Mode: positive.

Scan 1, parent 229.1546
55.054 [0.181] C4H7+ (loss of C7H14N2O3);
69.070 [0.291] C5H9+ (loss of C6H12N2O3);
88.076 [0.071] C4H10NO+ (loss of C7H11NO2);
95.085 [0.074] C7H11+ (loss of C4H10N2O3);
100.075 [1.000] C5H10NO+ (loss of C6H11NO2);
108.045 [0.080] C6H6NO+ (loss of C5H15NO2);
114.091 [0.157] C6H12NO+ (loss of C5H9NO2);
115.075 [0.088] C6H11O2+ (loss of C5H10N2O);
151.038 [0.079];
229.153 [0.078] precursor
Interpretation: Tentative composition C11H21N2O3+. Confidence 0.81. Retention 28.8 min.

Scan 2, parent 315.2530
55.018 [0.226] C3H3O+;
57.070 [0.243] C4H9+;
71.085 [0.232];
81.070 [0.297] C6H9+;
91.054 [0.272] C7H7+;
92.057 [0.174];
121.101 [0.525] C9H13+ (loss of C9H22O4);
139.111 [1.000] C9H15O+ (loss of C9H20O3);
185.117 [0.441] C10H17O3+ (loss of C8H18O);
203.128 [0.399] C10H19O4+ (loss of C8H16)
Interpretation: Tentative: Dibutyl sebacate (C18H34O4, [M+H]+), CCCCOC(=O)CCCCCCCCC(=O)OCCCC, or a close isomer. Retention 29.0 min.

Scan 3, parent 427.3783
71.085 [0.162] C5H11+;
73.047 [0.222];
139.111 [0.173] C9H15O+;
163.111 [0.247] C11H15O+;
165.090 [1.000] C10H13O2+;
185.116 [0.259] C10H17O3+;
186.120 [0.292];
203.127 [0.285] C10H19O4+;
204.131 [0.398];
359.028 [0.240]
Interpretation: Ion C26H51O4+, likely [M+H]+ of C26H50O4; structure open. Confidence 0.98. Retention 29.0 min.
Possible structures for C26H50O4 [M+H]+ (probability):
- 0.25 Dioctyl sebacate, CCCCCCCCOC(=O)CCCCCCCCC(=O)OCCCCCCCC
- 0.22 bis (2ethylhexyl) sebacate, CCCCC(CC)COC(=O)CCCCCCCCC(=O)OCC(CC)CCCC
- 0.04 bis(6-methylheptyl) decanedioate, CC(C)CCCCCOC(=O)CCCCCCCCC(=O)OCCCCCC(C)C
- 0.49 not listed

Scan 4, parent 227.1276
55.018 [0.099] C3H3O+ (loss of C9H16O3);
55.054 [1.000] C4H7+ (loss of C8H12O4);
57.070 [0.041] C4H9+ (loss of C8H10O4);
69.070 [0.060] C5H9+ (loss of C7H10O4);
73.028 [0.224] C3H5O2+ (loss of C9H14O2);
83.085 [0.542] C6H11+ (loss of C6H8O4);
100.112 [0.051]
Interpretation: Ion C12H19O4+, likely [M+H]+ of C12H18O4; structure open. Confidence 0.98. Retention 28.9 min.
Possible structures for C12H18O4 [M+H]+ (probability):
- 0.48 1,6-Bis(acryloyloxy)hexane, C=CC(=O)OCCCCCCOC(=O)C=C
- 0.07 (3-methyl-5-prop-2-enoyloxypentyl) prop-2-enoate, C=CC(=O)OCCC(C)CCOC(=O)C=C
- 0.04 2-prop-2-enoyloxyhexyl prop-2-enoate, C=CC(=O)OCC(CCCC)OC(=O)C=C
- 0.04 5-prop-2-enoyloxyhexyl prop-2-enoate, C=CC(=O)OCCCCC(C)OC(=O)C=C
- 0.37 not listed

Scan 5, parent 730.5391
71.086 [0.133] C5H11+;
85.101 [0.159] C6H13+;
86.096 [0.044] C5H12N+;
184.073 [1.000] C5H15NO4P+;
185.076 [0.068];
337.273 [0.046] C21H37O3+;
338.276 [0.064];
339.281 [0.040];
589.554 [0.480] C39H73O3+ (loss of CH4NO5P)
Interpretation: [M+H]+ of PC 32:2, C40H76NO8P (rule-based lipid annotation). Only the total of carbons and double bonds is known. Retention 28.9 min.

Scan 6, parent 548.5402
95.085 [0.047] C7H11+;
236.237 [0.177] C16H30N+;
237.240 [0.107];
252.268 [0.086] C17H34N+;
253.271 [0.103];
264.268 [1.000] C18H34N+;
265.272 [0.976];
282.279 [0.134] C18H36NO+;
283.282 [0.134]
Interpretation: Fragments are those of a ceramide. Mass fits Cer 18:1;O2/18:0, C36H71NO3, as [M+H-H2O]+. Double-bond positions are not determined. Retention 28.9 min.

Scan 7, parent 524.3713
86.096 [0.051] C5H12N+;
104.107 [0.722] C5H14NO+;
184.073 [1.000] C5H15NO4P+;
506.363 [0.061];
524.374 [0.168] precursor
Interpretation: Level 3: LPC 18:0 | C26H54NO7P | [M+H]+. Retention 29.0 min.

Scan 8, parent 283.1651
55.018 [0.158] C3H3O+;
88.075 [0.534] C4H10NO+ (loss of C10H13NO3);
142.086 [1.000] C7H12NO2+ (loss of C7H11NO2)
Interpretation: Tentative composition C14H23N2O4+. Confidence 0.74. Retention 28.8 min.

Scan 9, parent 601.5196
67.054 [0.244] C5H7+;
81.069 [0.425] C6H9+;
83.085 [0.220] C6H11+;
95.085 [0.589] C7H11+;
97.101 [0.195] C7H13+;
109.101 [0.357] C8H13+;
121.101 [0.237] C9H13+;
123.116 [0.199] C9H15+;
135.116 [0.205] C10H15+;
601.518 [1.000] precursor
Interpretation: The ion is C39H69O4+. Class: Glycerolipids. Confidence 1.00. Retention 29.0 min.

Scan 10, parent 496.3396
86.096 [0.082] C5H12N+;
104.107 [0.676] C5H14NO+;
105.110 [0.201];
184.073 [1.000] C5H15NO4P+;
185.076 [0.332];
418.029 [0.044];
435.987 [0.045];
441.205 [0.052];
479.332 [0.055]
Interpretation: lysophosphatidylcholine; LPC 16:0; C24H50NO7P; [M+H]+. Branching and the place of the chain on the backbone are not determined. Retention 28.9 min.

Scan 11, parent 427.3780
57.070 [0.131] C4H9+;
71.085 [0.257] C5H11+;
121.101 [0.186] C9H13+;
122.104 [0.090];
139.112 [0.462] C9H15O+;
140.115 [0.225];
185.117 [0.755] C10H17O3+;
186.121 [0.503];
203.128 [1.000] C10H19O4+;
204.131 [0.620]
Interpretation: Ion C26H51O4+, likely [M+H]+ of C26H50O4; structure open. Class: Fatty Acyls. Confidence 0.99. Retention 28.9 min.
Possible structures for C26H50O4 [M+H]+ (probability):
- 0.10 bis (2ethylhexyl) sebacate, CCCCC(CC)COC(=O)CCCCCCCCC(=O)OCC(CC)CCCC
- 0.10 Dioctyl sebacate, CCCCCCCCOC(=O)CCCCCCCCC(=O)OCCCCCCCC
- 0.03 bis(6-methylheptyl) decanedioate, CC(C)CCCCCOC(=O)CCCCCCCCC(=O)OCCCCCC(C)C
- 0.77 not listed

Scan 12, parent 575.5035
67.054 [0.249] C5H7+;
71.085 [0.163] C5H11+;
81.070 [0.515] C6H9+;
83.085 [0.287] C6H11+;
95.085 [0.684] C7H11+;
109.101 [0.390] C8H13+;
121.101 [0.202] C9H13+;
123.117 [0.248] C9H15+;
263.236 [0.181] C18H31O+;
575.503 [1.000] precursor
Interpretation: The ion is C37H67O4+. Confidence 1.00. Retention 28.9 min.

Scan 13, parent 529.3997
86.096 [0.056] C5H12N+;
104.107 [0.679] C5H14NO+;
184.073 [1.000] C9H12O4+•;
511.390 [0.060] C32H51N2O3+ (loss of H2O);
529.401 [0.149] precursor
Interpretation: Formula only (level 4): ion C32H53N2O4+; adduct uncertain. Retention 28.9 min.

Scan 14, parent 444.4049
57.070 [0.052] C4H9+;
71.086 [0.132] C5H11+;
121.101 [0.086] C9H13+;
139.112 [0.232] C9H15O+;
185.117 [0.714] C10H17O3+;
203.128 [1.000] C10H19O4+
Interpretation: The ion is C26H54NO4+. Class: Fatty Acyls. Confidence 1.00. Retention 28.9 min.

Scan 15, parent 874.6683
86.096 [0.053] C5H12N+;
184.073 [1.000] C5H15NO4P+;
314.305 [0.682] C19H40NO2+
Interpretation: Lipid: PC O-44:7 (C52H92NO7P, [M+H]+). Only the total of carbons and double bonds is known. Retention 28.9 min.

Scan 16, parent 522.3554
86.096 [0.053] C5H12N+;
104.107 [0.619] C5H14NO+;
184.073 [1.000] C5H15NO4P+;
504.345 [0.056] C26H51NO6P+ (loss of H2O);
522.356 [0.117] precursor
Interpretation: Level 3: LPC 18:1 | C26H52NO7P | [M+H]+. Retention 28.9 min.

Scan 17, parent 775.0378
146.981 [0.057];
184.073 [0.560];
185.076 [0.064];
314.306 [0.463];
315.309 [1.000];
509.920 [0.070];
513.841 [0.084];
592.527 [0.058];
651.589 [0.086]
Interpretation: Unknown. Retention 28.9 min.

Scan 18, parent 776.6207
86.096 [0.055] C5H12N+;
146.982 [0.151];
184.073 [1.000] C5H15NO4P+;
185.076 [0.139];
653.559 [0.052]
Interpretation: Lipid PC 35:0 (C43H86NO8P, [M+H]+); chains and positions are not fixed. Confidence 0.96. Retention 28.8 min.

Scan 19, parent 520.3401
102.128 [0.063] C6H16N+;
104.107 [0.563] C5H14NO+;
184.073 [1.000] C5H15NO4P+;
264.270 [0.053];
520.342 [0.106] precursor
Interpretation: LPC 18:2, C26H50NO7P, [M+H]+; lysophosphatidylcholine by its class-specific fragments. Retention 28.9 min.

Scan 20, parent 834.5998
86.096 [0.109] C5H12N+;
146.982 [0.091];
184.073 [1.000] C5H15NO4P+;
650.590 [0.047];
651.592 [0.333] C41H79O5+ (loss of C7H6NO3P);
775.584 [0.119] C46H82NO6P+•
Interpretation: Ion C48H85NO8P+, likely [M+H]+ of C48H84NO8P; structure open. Confidence 0.96. Retention 28.8 min.

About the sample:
Organism or sample type: Homo sapiens
Acquired on: Orbitrap Eclipse
Study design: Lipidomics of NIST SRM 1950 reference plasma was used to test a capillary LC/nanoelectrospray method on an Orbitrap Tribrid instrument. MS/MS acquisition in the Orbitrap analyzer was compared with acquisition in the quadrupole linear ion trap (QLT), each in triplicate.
Sample: material: plasma (NIST SRM 1950 reference material)
Title: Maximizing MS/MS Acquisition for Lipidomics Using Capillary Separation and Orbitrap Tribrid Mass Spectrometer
Tags: lipidomics, nanoLC, tribrid instrument
Accession: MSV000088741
